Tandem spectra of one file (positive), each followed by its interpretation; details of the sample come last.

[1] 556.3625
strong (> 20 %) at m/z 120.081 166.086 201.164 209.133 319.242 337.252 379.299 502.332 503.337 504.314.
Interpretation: C33H49NO6, [M+H]+: Phe-CA or an isomer (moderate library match). CC(CCC(=O)NC(Cc1ccccc1)C(=O)O)C1CCC2C3C(O)CC4CC(O)CCC4(C)C3CC(O)C12C Could also be Phe-gMCA (CC(CCC(=O)NC(Cc1ccccc1)C(=O)O)C1CCC2C3C(O)C(O)C4CC(O)CCC4(C)C3CCC12C). RT = 4.7 min.
Peak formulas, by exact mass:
- m/z 120.081 C8H10N+
- m/z 166.086 C9H12NO2+
- m/z 201.164 C15H21+
- m/z 209.133 C16H17+
- m/z 319.242 C24H31+
- m/z 337.252 C24H33O+
- m/z 502.332 C33H44NO3+ (3 H2O lost)

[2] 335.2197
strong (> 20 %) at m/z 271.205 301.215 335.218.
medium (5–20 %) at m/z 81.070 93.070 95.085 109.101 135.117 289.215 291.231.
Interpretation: Not annotated. RT = 5.0 min

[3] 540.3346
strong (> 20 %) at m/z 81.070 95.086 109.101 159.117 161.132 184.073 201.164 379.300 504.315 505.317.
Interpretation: Ion C29H50NO6S+; neutral C29H49NO6S, RDBE 6; structure open. RT = 4.7 min.
Peak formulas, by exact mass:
- m/z 81.070 C6H9+
- m/z 95.086 C7H11+
- m/z 109.101 C8H13+
- m/z 159.117 C12H15+
- m/z 161.132 C12H17+
- m/z 184.073 C9H12O4+•
- m/z 201.164 C15H21+
- m/z 504.315 C29H46NO4S+ (2 H2O lost)

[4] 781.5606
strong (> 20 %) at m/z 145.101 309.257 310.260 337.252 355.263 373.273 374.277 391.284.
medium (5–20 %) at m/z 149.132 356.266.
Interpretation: Composition C48H77O8+; not identified further. Likely class: Steroids and steroid derivatives. RT = 4.8 min.
Peak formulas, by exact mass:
- m/z 145.101 C11H13+
- m/z 149.132 C11H17+
- m/z 309.257 C23H33+
- m/z 337.252 C24H33O+
- m/z 355.263 C24H35O2+
- m/z 373.273 C24H37O3+
- m/z 391.284 C24H39O4+

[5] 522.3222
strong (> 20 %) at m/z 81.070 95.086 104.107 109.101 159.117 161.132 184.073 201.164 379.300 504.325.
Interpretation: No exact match. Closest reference: Taurochenodeoxycholic acid, CC(CCC(=O)NCCS(=O)(=O)O)C1CCC2C3C(O)CC4CC(O)CCC4(C)C3CCC12C ([M+H-2H2O]+ 464.2829), shifted by +58.0419 (+C3H6O). That gives C29H48NO5S+. The scaffold is a hypothesis. RT = 4.7 min.
Peak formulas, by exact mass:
- m/z 81.070 C6H9+
- m/z 95.086 C7H11+
- m/z 109.101 C8H13+
- m/z 159.117 C12H15+
- m/z 161.132 C12H17+
- m/z 201.164 C15H21+
- m/z 379.300 C27H39O+

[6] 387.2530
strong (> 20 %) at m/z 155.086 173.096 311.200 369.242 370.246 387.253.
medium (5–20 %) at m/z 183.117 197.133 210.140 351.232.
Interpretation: Composition C24H35O4+; not identified further. RT = 4.5 min.
Peak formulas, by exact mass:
- m/z 155.086 C12H11+
- m/z 173.096 C12H13O+
- m/z 183.117 C14H15+
- m/z 197.133 C15H17+
- m/z 210.140 C16H18+•
- m/z 311.200 C21H27O2+ (C3H8O2 lost)
- m/z 351.232 C24H31O2+ (2 H2O lost)
- m/z 369.242 C24H33O3+ (H2O lost)
- m/z 387.253 C24H35O4+ (precursor)
Structure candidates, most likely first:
- 12alpha-hydroxy-3-oxochola-4,6-dien-24-oate, CC(CCC(=O)O)C1CCC2C3C=CC4=CC(=O)CCC4(C)C3CC(O)C12C as [M+H]+: 0.30
- 7alpha,12alpha-dihydroxy-3-oxochol-4-en-24-oate, CC(CCC(=O)O)C1CCC2C3C(O)CC4=CC(=O)CCC4(C)C3CC(O)C12C as [M+H-H2O]+: 0.05
- not listed: 0.65

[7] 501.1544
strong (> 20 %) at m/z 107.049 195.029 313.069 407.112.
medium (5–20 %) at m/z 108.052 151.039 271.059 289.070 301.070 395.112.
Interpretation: Likely formula C29H24O8 ([M+H]+, ion C29H25O8+). RT = 4.7 min.
Peak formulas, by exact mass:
- m/z 107.049 C7H7O+
- m/z 151.039 C8H7O3+
- m/z 195.029 C9H7O5+
- m/z 271.059 C15H11O5+
- m/z 289.070 C15H13O6+
- m/z 301.070 C16H13O6+
- m/z 313.069 C17H13O6+
- m/z 395.112 C22H19O7+
- m/z 407.112 C23H19O7+ (C6H6O lost)
Structure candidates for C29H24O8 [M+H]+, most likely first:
- gericudranin D, O=C1c2c(O)c(Cc3ccc(O)cc3)c(O)c(Cc3ccc(O)cc3)c2OC(c2ccc(O)cc2)C1O: 0.13
- not listed: 0.87

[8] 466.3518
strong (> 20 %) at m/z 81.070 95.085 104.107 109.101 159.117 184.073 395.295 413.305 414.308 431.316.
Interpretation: Level 4: C27H48NO5+. RT = 4.8 min.
Peak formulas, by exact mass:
- m/z 81.070 C6H9+
- m/z 95.085 C7H11+
- m/z 104.107 C5H14NO+
- m/z 109.101 C8H13+
- m/z 159.117 C12H15+
- m/z 184.073 C9H12O4+•
- m/z 395.295 C27H39O2+ (H9NO3 lost)
- m/z 413.305 C27H41O3+ (2 H2O + NH3 lost)
- m/z 431.316 C27H43O4+ (H2O + NH3 lost)

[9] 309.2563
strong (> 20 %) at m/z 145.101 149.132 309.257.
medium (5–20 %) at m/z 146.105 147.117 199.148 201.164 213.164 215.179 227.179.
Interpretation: Composition C23H33+; not identified further. Possibly formed in the source. RT = 4.8 min.
Peak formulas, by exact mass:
- m/z 145.101 C11H13+
- m/z 147.117 C11H15+
- m/z 149.132 C11H17+
- m/z 199.148 C15H19+
- m/z 201.164 C15H21+
- m/z 213.164 C16H21+ (C7H12 lost)
- m/z 215.179 C16H23+ (C7H10 lost)
- m/z 227.179 C17H23+ (C6H10 lost)
- m/z 309.257 C23H33+ (precursor)

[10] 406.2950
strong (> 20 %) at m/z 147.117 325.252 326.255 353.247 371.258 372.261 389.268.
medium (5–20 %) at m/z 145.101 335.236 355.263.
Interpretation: Likely formula C24H36O4 ([M+NH4]+, ion C24H40NO4+). RT = 4.9 min.
Peak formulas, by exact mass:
- m/z 145.101 C11H13+
- m/z 147.117 C11H15+
- m/z 325.252 C23H33O+ (CH7NO3 lost)
- m/z 335.236 C24H31O+ (H9NO3 lost)
- m/z 353.247 C24H33O2+ (2 H2O + NH3 lost)
- m/z 371.258 C24H35O3+ (H2O + NH3 lost)
- m/z 389.268 C24H37O4+ (NH3 lost)
Structure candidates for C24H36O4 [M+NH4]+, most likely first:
- 3,12-Diketocholanic acid, CC(CCC(=O)O)C1CCC2C3CCC4CC(=O)CCC4(C)C3CC(=O)C12C: 0.45
- 3,7-Diketocholanic acid, CC(CCC(=O)O)C1CCC2C3C(=O)CC4CC(=O)CCC4(C)C3CCC12C: 0.07
- not listed: 0.48

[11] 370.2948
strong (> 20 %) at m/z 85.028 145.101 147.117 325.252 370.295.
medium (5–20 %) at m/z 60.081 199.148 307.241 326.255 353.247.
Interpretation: acylcarnitine; CAR 14:1; C21H39NO4; [M+H]+. The chain is known only by its carbons and double bonds. RT = 4.9 min.
Peak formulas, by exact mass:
- m/z 60.081 C3H10N+
- m/z 85.028 C4H5O2+
- m/z 145.101 C11H13+
- m/z 147.117 C11H15+
- m/z 199.148 C15H19+
- m/z 370.295 C21H40NO4+ (precursor)

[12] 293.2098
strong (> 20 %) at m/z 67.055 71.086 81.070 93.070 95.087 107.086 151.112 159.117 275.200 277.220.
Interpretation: Unassigned. RT = 4.6 min

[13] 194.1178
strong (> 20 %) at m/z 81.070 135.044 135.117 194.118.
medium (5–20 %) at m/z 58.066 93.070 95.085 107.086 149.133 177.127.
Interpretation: Composition C11H16NO2+; not identified further. RT = 4.7 min.
Peak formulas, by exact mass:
- m/z 58.066 C3H8N+
- m/z 81.070 C6H9+
- m/z 93.070 C7H9+
- m/z 95.085 C7H11+ (C4H5NO2 lost)
- m/z 107.086 C8H11+ (C3H5NO2 lost)
- m/z 135.044 C8H7O2+ (C3H9N lost)
- m/z 135.117 C10H15+ (CHNO2 lost)
- m/z 194.118 C11H16NO2+ (precursor)
Structure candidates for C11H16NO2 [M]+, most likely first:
- (4-carboxyphenyl)methyl-trimethylazanium, C[N+](C)(C)Cc1ccc(C(=O)O)cc1: 0.30
- not listed: 0.70

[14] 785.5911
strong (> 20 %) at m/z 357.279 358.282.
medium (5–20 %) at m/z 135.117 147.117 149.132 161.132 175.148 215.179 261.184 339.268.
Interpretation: Composition C48H81O8+; not identified further. RT = 4.7 min.
Peak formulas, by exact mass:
- m/z 135.117 C10H15+
- m/z 147.117 C11H15+
- m/z 149.132 C11H17+
- m/z 161.132 C12H17+
- m/z 175.148 C13H19+
- m/z 215.179 C16H23+
- m/z 261.184 C17H25O2+
- m/z 339.268 C24H35O+
- m/z 357.279 C24H37O2+
Structure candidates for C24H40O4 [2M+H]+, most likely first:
- Deoxycholic acid, CC(CCC(=O)O)C1CCC2C3CCC4CC(O)CCC4(C)C3CC(O)C12C: 0.30
- ChenoDeoxyCholic acid, CC(CCC(=O)O)C1CCC2C3C(O)CC4CC(O)CCC4(C)C3CCC12C: 0.13
- Hyodeoxycholic acid, CC(CCC(=O)O)C1CCC2C3CC(O)C4CC(O)CCC4(C)C3CCC12C: 0.05
- CC(CCC(=O)O)C1CCC2C3CCC4CC(O)CCC4(C)C3C(O)CC12C: 0.04
- 1beta,3alpha-Dihydroxy-5beta-cholan-24-oic Acid, CC(CCC(=O)O)C1CCC2C3CCC4CC(O)CC(O)C4(C)C3CCC12C: 0.03
- not listed: 0.45

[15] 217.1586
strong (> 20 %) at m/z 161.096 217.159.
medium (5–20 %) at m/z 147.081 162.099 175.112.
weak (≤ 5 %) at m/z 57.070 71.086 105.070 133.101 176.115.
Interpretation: Composition C15H21O+; not identified further. RT = 4.6 min.
Peak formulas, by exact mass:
- m/z 147.081 C10H11O+ (C5H10 lost)
- m/z 161.096 C11H13O+ (C4H8 lost)
- m/z 175.112 C12H15O+ (C3H6 lost)
- m/z 217.159 C15H21O+ (precursor)

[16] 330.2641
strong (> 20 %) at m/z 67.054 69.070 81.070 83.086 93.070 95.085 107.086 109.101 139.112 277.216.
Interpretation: Composition C18H36NO4+; not identified further. RT = 4.9 min.
Peak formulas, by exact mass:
- m/z 67.054 C5H7+
- m/z 69.070 C5H9+
- m/z 81.070 C6H9+
- m/z 83.086 C6H11+
- m/z 93.070 C7H9+
- m/z 95.085 C7H11+
- m/z 107.086 C8H11+
- m/z 109.101 C8H13+
- m/z 139.112 C9H15O+
- m/z 277.216 C18H29O2+ (2 H2O + NH3 lost)

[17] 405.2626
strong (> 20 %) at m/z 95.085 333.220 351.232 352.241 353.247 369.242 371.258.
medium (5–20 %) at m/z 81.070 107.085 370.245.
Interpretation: Composition C24H37O5+; not identified further. RT = 4.8 min.
Peak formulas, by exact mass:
- m/z 81.070 C6H9+
- m/z 95.085 C7H11+
- m/z 107.085 C8H11+
- m/z 333.220 C24H29O+ (H8O4 lost)
- m/z 351.232 C24H31O2+ (3 H2O lost)
- m/z 352.241 C24H32O2+•
- m/z 369.242 C24H33O3+ (2 H2O lost)

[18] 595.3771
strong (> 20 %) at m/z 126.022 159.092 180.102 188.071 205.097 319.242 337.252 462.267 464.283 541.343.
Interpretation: C35H50N2O6, [M+H]+: Trp-CA or an isomer (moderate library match). CC(CCC(=O)NC(Cc1c[nH]c2ccccc12)C(=O)O)C1CCC2C3C(O)CC4CC(O)CCC4(C)C3CC(O)C12C. RT = 4.7 min.
Peak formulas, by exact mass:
- m/z 159.092 C10H11N2+
- m/z 188.071 C11H10NO2+
- m/z 205.097 C11H13N2O2+
- m/z 319.242 C24H31+
- m/z 337.252 C24H33O+
- m/z 541.343 C35H45N2O3+ (3 H2O lost)

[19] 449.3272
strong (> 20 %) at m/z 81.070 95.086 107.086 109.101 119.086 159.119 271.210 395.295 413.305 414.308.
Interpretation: Composition C27H45O5+; not identified further. RT = 4.7 min.
Peak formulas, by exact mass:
- m/z 81.070 C6H9+
- m/z 95.086 C7H11+
- m/z 107.086 C8H11+
- m/z 109.101 C8H13+
- m/z 119.086 C9H11+
- m/z 395.295 C27H39O2+ (3 H2O lost)
- m/z 413.305 C27H41O3+ (2 H2O lost)

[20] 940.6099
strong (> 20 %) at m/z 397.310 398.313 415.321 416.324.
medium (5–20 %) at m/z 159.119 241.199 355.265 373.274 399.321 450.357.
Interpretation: Unknown. RT = 4.6 min

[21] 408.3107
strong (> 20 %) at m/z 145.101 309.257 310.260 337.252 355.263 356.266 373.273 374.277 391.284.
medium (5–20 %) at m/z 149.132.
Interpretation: [M+NH4]+ of C24H38O4. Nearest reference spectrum 12-Ketolithocholic acid, C12CCC3CC(O)CCC3(C)C1CC(=O)C1(C)C(C(C)CCC(=O)O)CCC21; the fit is partial, so an isomer is as likely. RT = 4.8 min.
Peak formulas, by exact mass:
- m/z 145.101 C11H13+
- m/z 149.132 C11H17+
- m/z 309.257 C23H33+ (CH9NO4 lost)
- m/z 337.252 C24H33O+ (H9NO3 lost)
- m/z 355.263 C24H35O2+ (2 H2O + NH3 lost)
- m/z 373.273 C24H37O3+ (H2O + NH3 lost)
- m/z 391.284 C24H39O4+ (NH3 lost)

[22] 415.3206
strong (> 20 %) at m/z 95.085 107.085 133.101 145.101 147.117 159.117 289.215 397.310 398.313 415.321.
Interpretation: Composition C27H43O3+; not identified further. RT = 4.7 min.
Peak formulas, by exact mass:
- m/z 95.085 C7H11+
- m/z 107.085 C8H11+
- m/z 133.101 C10H13+
- m/z 145.101 C11H13+
- m/z 147.117 C11H15+
- m/z 159.117 C12H15+
- m/z 289.215 C19H29O2+
- m/z 397.310 C27H41O2+ (H2O lost)
- m/z 415.321 C27H43O3+ (precursor)

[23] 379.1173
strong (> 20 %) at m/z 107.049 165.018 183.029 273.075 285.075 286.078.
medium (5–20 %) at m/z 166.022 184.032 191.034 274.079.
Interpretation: Likely formula C22H18O6 ([M+H]+, ion C22H19O6+). RT = 4.6 min.
Peak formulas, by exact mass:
- m/z 107.049 C7H7O+
- m/z 165.018 C8H5O4+
- m/z 183.029 C8H7O5+
- m/z 191.034 C10H7O4+
- m/z 273.075 C15H13O5+
- m/z 285.075 C16H13O5+ (C6H6O lost)
Structure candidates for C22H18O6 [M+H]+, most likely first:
- Phelligrin A, O=C1CC(c2ccc(O)cc2)Oc2cc(O)c(Cc3ccccc3O)c(O)c21: 0.13
- O=C1CC(c2ccc(O)cc2)Oc2c(Cc3ccccc3O)c(O)cc(O)c21 (in silico): 0.04
- not listed: 0.83

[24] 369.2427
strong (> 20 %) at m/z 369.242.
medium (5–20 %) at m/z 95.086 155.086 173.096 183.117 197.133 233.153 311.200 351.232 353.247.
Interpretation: Composition C24H33O3+; not identified further. Likely class: Steroids and steroid derivatives. RT = 4.5 min.
Peak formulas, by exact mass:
- m/z 95.086 C7H11+
- m/z 155.086 C12H11+
- m/z 173.096 C12H13O+
- m/z 183.117 C14H15+
- m/z 197.133 C15H17+
- m/z 233.153 C15H21O2+
- m/z 311.200 C21H27O2+ (C3H6O lost)
- m/z 351.232 C24H31O2+ (H2O lost)
- m/z 369.242 C24H33O3+ (precursor)

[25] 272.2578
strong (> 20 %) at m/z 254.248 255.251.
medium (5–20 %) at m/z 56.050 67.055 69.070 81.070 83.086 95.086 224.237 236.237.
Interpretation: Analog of SPB 17:1;O2; mass difference -14.0157, -CH2. Formula C16H33NO2, [M+H]+. Most simply one CH2 fewer (demethylated form or lower homolog), position undetermined. The link is tentative. RT = 4.6 min.
Peak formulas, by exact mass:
- m/z 56.050 C3H6N+
- m/z 67.055 C5H7+
- m/z 69.070 C5H9+
- m/z 81.070 C6H9+
- m/z 83.086 C6H11+
- m/z 95.086 C7H11+
- m/z 224.237 C15H30N+ (CH4O2 lost)
- m/z 236.237 C16H30N+ (2 H2O lost)
- m/z 254.248 C16H32NO+ (H2O lost)

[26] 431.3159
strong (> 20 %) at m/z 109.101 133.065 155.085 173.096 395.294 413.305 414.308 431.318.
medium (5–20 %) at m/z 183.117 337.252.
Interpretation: Composition C27H43O4+; not identified further. RT = 4.6 min.
Peak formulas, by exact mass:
- m/z 109.101 C8H13+
- m/z 133.065 C9H9O+
- m/z 155.085 C12H11+
- m/z 173.096 C12H13O+
- m/z 183.117 C14H15+
- m/z 337.252 C24H33O+ (C3H10O3 lost)
- m/z 395.294 C27H39O2+ (2 H2O lost)
- m/z 413.305 C27H41O3+ (H2O lost)
- m/z 431.318 C27H43O4+ (precursor)

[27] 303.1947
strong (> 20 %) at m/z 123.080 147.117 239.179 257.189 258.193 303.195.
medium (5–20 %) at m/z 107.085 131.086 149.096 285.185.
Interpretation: Likely formula C19H26O3 ([M+H]+, ion C19H27O3+). RT = 4.8 min.
Peak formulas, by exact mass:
- m/z 107.085 C8H11+
- m/z 123.080 C8H11O+
- m/z 131.086 C10H11+
- m/z 147.117 C11H15+
- m/z 149.096 C10H13O+
- m/z 239.179 C18H23+ (CH2O2 + H2O lost)
- m/z 257.189 C18H25O+ (CH2O2 lost)
- m/z 285.185 C19H25O2+ (H2O lost)
- m/z 303.195 C19H27O3+ (precursor)
Structure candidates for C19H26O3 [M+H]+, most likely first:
- CC12CCCC3(OC1=O)C2CCC12CC(=O)C(CCC13C)C2: 0.13
- CC12CCCC3(COC1=O)C1CCC4CC1(CCC23)CC4=O: 0.11
- not listed: 0.76

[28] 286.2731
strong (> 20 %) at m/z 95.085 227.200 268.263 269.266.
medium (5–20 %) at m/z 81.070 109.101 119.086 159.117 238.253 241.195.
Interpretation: Likely formula C17H35NO2 ([M+H]+, ion C17H36NO2+). RT = 4.9 min.
Peak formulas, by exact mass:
- m/z 81.070 C6H9+
- m/z 95.085 C7H11+
- m/z 109.101 C8H13+
- m/z 119.086 C9H11+
- m/z 227.200 C14H27O2+ (C3H9N lost)
- m/z 238.253 C16H32N+ (CH4O2 lost)
- m/z 268.263 C17H34NO+ (H2O lost)

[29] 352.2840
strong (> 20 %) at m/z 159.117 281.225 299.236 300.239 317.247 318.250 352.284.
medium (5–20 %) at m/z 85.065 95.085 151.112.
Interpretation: Composition C21H38NO3+; not identified further. RT = 4.7 min.
Peak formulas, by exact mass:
- m/z 85.065 C5H9O+
- m/z 95.085 C7H11+
- m/z 151.112 C10H15O+
- m/z 159.117 C12H15+
- m/z 281.225 C21H29+ (H9NO3 lost)
- m/z 299.236 C21H31O+ (2 H2O + NH3 lost)
- m/z 317.247 C21H33O2+ (H2O + NH3 lost)
- m/z 352.284 C21H38NO3+ (precursor)

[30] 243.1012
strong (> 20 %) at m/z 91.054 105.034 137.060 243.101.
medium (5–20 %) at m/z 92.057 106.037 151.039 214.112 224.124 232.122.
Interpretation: Composition C15H15O3+; not identified further. RT = 4.6 min.
Peak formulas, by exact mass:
- m/z 91.054 C7H7+
- m/z 105.034 C7H5O+
- m/z 137.060 C8H9O2+
- m/z 151.039 C8H7O3+ (C7H8 lost)
- m/z 243.101 C15H15O3+ (precursor)

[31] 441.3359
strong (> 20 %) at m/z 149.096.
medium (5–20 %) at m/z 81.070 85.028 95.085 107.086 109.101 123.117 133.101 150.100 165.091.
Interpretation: Composition C29H45O3+; not identified further. RT = 4.9 min.
Peak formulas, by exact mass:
- m/z 81.070 C6H9+
- m/z 85.028 C4H5O2+
- m/z 95.085 C7H11+
- m/z 107.086 C8H11+
- m/z 109.101 C8H13+
- m/z 123.117 C9H15+
- m/z 133.101 C10H13+
- m/z 149.096 C10H13O+
- m/z 165.091 C10H13O2+
Structure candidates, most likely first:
- 13'-hydroxy-alpha-tocotrienol, CC(=CCCC(C)=CCCC(C)=CCCC1(C)CCc2c(C)c(O)c(C)c(C)c2O1)CO as [M+H]+: 0.10
- CC(C)C1=C2C3CCC4C(C)(CCC5C(C)(C)C(O)CCC54C)C3CCC2(C=O)CC1=O as [M+H]+: 0.06
- CC(=CCCC(C)=CCCC(C)=CCCC(C)(O)CCc1c(C)c(O)c(C)c(C)c1O)CO as [M+H-H2O]+: 0.04
- CC1C(=O)CCC2C3(C)CCC4CC5CC(C)(C)CCC5(C)CC4(C)C3C(=O)CC12C=O as [M+H]+: 0.03
- not listed: 0.77

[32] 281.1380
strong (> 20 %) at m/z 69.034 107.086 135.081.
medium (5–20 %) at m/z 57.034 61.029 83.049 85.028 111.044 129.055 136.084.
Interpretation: Composition C15H21O5+; not identified further. RT = 4.9 min.
Peak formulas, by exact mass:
- m/z 57.034 C3H5O+
- m/z 61.029 C2H5O2+
- m/z 69.034 C4H5O+
- m/z 83.049 C5H7O+
- m/z 85.028 C4H5O2+
- m/z 107.086 C8H11+
- m/z 111.044 C6H7O2+
- m/z 129.055 C6H9O3+
- m/z 135.081 C9H11O+
Structure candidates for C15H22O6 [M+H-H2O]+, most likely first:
- Cc1ccc(C2OC(CO)C(O)C(C(O)CO)O2)cc1C: 0.27
- Cc1ccc(C2OCC(O)C(C(O)C(O)CO)O2)cc1C: 0.09
- Cc1ccc(C2OCC(O)C(C(O)C(O)CO)O2)c(C)c1: 0.07
- not listed: 0.57

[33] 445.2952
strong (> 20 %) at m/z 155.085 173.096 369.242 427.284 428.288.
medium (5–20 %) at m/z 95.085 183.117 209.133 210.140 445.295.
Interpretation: Composition C27H41O5+; not identified further. RT = 4.6 min.
Peak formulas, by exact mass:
- m/z 95.085 C7H11+
- m/z 155.085 C12H11+
- m/z 173.096 C12H13O+
- m/z 183.117 C14H15+
- m/z 209.133 C16H17+
- m/z 210.140 C16H18+•
- m/z 369.242 C24H33O3+ (C3H8O2 lost)
- m/z 427.284 C27H39O4+ (H2O lost)
- m/z 445.295 C27H41O5+ (precursor)

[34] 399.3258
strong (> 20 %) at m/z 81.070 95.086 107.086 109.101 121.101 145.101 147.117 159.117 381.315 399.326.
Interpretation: Composition C27H43O2+; not identified further. Likely class: Steroids and steroid derivatives. RT = 4.5 min.
Peak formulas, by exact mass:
- m/z 81.070 C6H9+
- m/z 95.086 C7H11+
- m/z 107.086 C8H11+
- m/z 109.101 C8H13+
- m/z 121.101 C9H13+
- m/z 145.101 C11H13+
- m/z 147.117 C11H15+
- m/z 159.117 C12H15+
- m/z 381.315 C27H41O+ (H2O lost)
- m/z 399.326 C27H43O2+ (precursor)

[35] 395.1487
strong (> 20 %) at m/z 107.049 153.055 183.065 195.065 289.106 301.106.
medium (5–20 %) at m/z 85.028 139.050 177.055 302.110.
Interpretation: Likely formula C23H22O6 ([M+H]+, ion C23H23O6+). Likely class: Diarylheptanoids. RT = 4.9 min.
Peak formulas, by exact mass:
- m/z 85.028 C4H5O2+
- m/z 107.049 C7H7O+
- m/z 153.055 C8H9O3+
- m/z 177.055 C10H9O3+
- m/z 183.065 C9H11O4+
- m/z 195.065 C10H11O4+
- m/z 289.106 C16H17O5+
- m/z 301.106 C17H17O5+ (C6H6O lost)
Structure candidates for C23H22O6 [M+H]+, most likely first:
- COc1cc(O)c(Cc2ccccc2O)c(O)c1C(=O)CCc1ccc(O)cc1: 0.47
- not listed: 0.53

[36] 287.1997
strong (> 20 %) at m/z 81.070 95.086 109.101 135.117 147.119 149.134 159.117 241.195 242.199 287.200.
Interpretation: Composition C19H27O2+; not identified further. RT = 4.6 min.
Peak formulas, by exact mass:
- m/z 81.070 C6H9+
- m/z 95.086 C7H11+
- m/z 109.101 C8H13+
- m/z 135.117 C10H15+
- m/z 159.117 C12H15+
- m/z 241.195 C18H25+ (CH2O2 lost)
- m/z 287.200 C19H27O2+ (precursor)

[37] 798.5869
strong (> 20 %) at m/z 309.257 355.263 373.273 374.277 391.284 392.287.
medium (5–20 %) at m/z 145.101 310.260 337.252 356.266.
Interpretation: Composition C48H80NO8+; not identified further. This ion alone may not settle the call. RT = 4.8 min.
Peak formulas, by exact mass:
- m/z 145.101 C11H13+
- m/z 309.257 C23H33+
- m/z 337.252 C24H33O+
- m/z 355.263 C24H35O2+
- m/z 373.273 C24H37O3+
- m/z 391.284 C24H39O4+

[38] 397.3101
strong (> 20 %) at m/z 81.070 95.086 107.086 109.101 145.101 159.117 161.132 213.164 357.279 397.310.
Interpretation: Composition C27H41O2+; not identified further. RT = 4.5 min.
Peak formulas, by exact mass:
- m/z 81.070 C6H9+
- m/z 95.086 C7H11+
- m/z 107.086 C8H11+
- m/z 109.101 C8H13+
- m/z 145.101 C11H13+
- m/z 159.117 C12H15+
- m/z 161.132 C12H17+
- m/z 213.164 C16H21+
- m/z 357.279 C24H37O2+ (C3H4 lost)
- m/z 397.310 C27H41O2+ (precursor)

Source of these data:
Organism: Mus musculus
Mass spectrometer: Q-Exactive
Preparation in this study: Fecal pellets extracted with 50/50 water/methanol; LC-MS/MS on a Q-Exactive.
Sample: treatment: intermittent hypoxia (IHH); genotype: LDLR knockout; extract: 50/50 water/methanol; material: feces; setting: In chamber; latitude and longitude as deposited: 32.84 N, 117.26 W; time: collection 12; cage: 1; dose: 8 weeks; medium: high-fat diet
Title: Mouse Fecal Metabolites
